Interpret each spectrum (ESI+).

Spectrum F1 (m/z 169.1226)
55.0548,81 (C4H7+ loss of C6H10O2)
57.0704,63 (C4H9+ loss of C6H8O2)
67.0546,131 (C5H7+ loss of C5H10O2)
69.0703,68 (C5H9+ loss of C5H8O2)
79.0545,88 (C6H7+ loss of C4H10O2)
81.0701,706 (C6H9+ loss of C4H8O2)
83.0856,117 (C6H11+ loss of C4H6O2)
85.0649,76 (C5H9O+ loss of C5H8O)
93.0700,196 (C7H9+ loss of C3H8O2)
95.0492,69 (C6H7O+ loss of C4H10O)
95.0856,610 (C7H11+ loss of C3H6O2)
99.0806,255 (C6H11O+ loss of C4H6O)
100.1122,376
107.0857,129 (C8H11+ loss of C2H6O2)
109.0650,1000 (C7H9O+ loss of C3H8O)
109.1014,221 (C8H13+ loss of C2H4O2)
110.0686,74
111.0443,220 (C6H7O2+ loss of C4H10)
111.0807,358 (C7H11O+ loss of C3H6O)
113.0599,743 (C6H9O2+ loss of C4H8)
113.1077,69
118.0352,60
123.0807,380
123.1171,619 (C9H15+ loss of CH2O2)
124.1125,143
124.1204,68
125.0965,86 (C8H13O+ loss of C2H4O)
125.1077,399
127.0756,85 (C7H11O2+ loss of C3H6)
128.0196,92
133.1016,64 (C10H13+ loss of 2 H2O)
140.1312,136
142.1468,219
146.0302,109
151.1120,376 (C10H15O+ loss of H2O)
169.1225,90 (precursor)
Interpretation: The ion is C10H17O2+. Retention 3.9 min.

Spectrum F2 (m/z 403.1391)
81.0702,33
85.0286,81 (C4H5O2+)
91.0543,38
95.0856,63 (C7H11+)
97.0650,160 (C6H9O+)
99.0442,139 (C5H7O2+)
99.0806,34
101.0599,61 (C5H9O2+)
107.0857,33
109.0650,47 (C7H9O+)
109.1014,35
111.0807,73 (C7H11O+)
113.0235,32
113.0600,74 (C6H9O2+)
115.0756,58 (C6H11O2+)
117.0702,100 (C9H9+)
121.0651,31
121.1015,46
123.0807,127
125.0601,30
137.0966,43 (C9H13O+)
149.0600,76 (C9H9O2+)
227.1069,1000 (C15H15O2+ loss of C6H8O6)
228.1102,166
251.1070,35
292.1095,49
Interpretation: Ion C21H23O8+, likely [M+H]+ of C21H22O8; structure open. Retention 3.9 min.

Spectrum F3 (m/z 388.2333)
57.0340,137 (C3H5O+)
59.0496,150 (C3H7O+)
69.0702,142 (C5H9+)
74.0968,162
79.0543,108 (C6H7+)
81.0701,193 (C6H9+)
83.0857,123 (C6H11+)
93.0700,145 (C7H9+)
95.0856,334 (C7H11+)
97.0649,1000 (C6H9O+)
99.0442,587 (C5H7O2+)
99.0806,403 (C6H11O+)
101.0599,471 (C5H9O2+)
107.0857,190 (C8H11+)
109.0651,472 (C7H9O+)
109.1015,268 (C8H13+)
111.0443,224 (C6H7O2+)
111.0807,307 (C7H11O+)
113.0599,613 (C6H9O2+)
115.0756,542 (C6H11O2+)
119.0859,112 (C9H11+)
121.1015,313
123.0807,690
123.1170,137 (C9H15+)
125.0601,237 (C7H9O2+)
125.0964,155 (C8H13O+)
127.0757,524 (C7H11O2+)
137.0966,202 (C9H13O+)
139.0758,133 (C8H11O2+)
139.1122,140 (C9H15O+)
141.0914,150 (C8H13O2+)
153.0914,128 (C9H13O2+)
157.0861,129 (C8H13O3+)
167.1069,136 (C10H15O2+)
169.0861,312 (C9H13O3+)
371.2070,115 (C19H31O7+ loss of NH3)
Interpretation: Ion formula probably C19H34NO7+. Retention 3.9 min.

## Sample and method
Source: Mus musculus
Acquired on: Q Exactive
Run details: treatment: mono-colonized with Prevotella copri; material: feces
Title: Mono-Colonized GF Reporter Mice
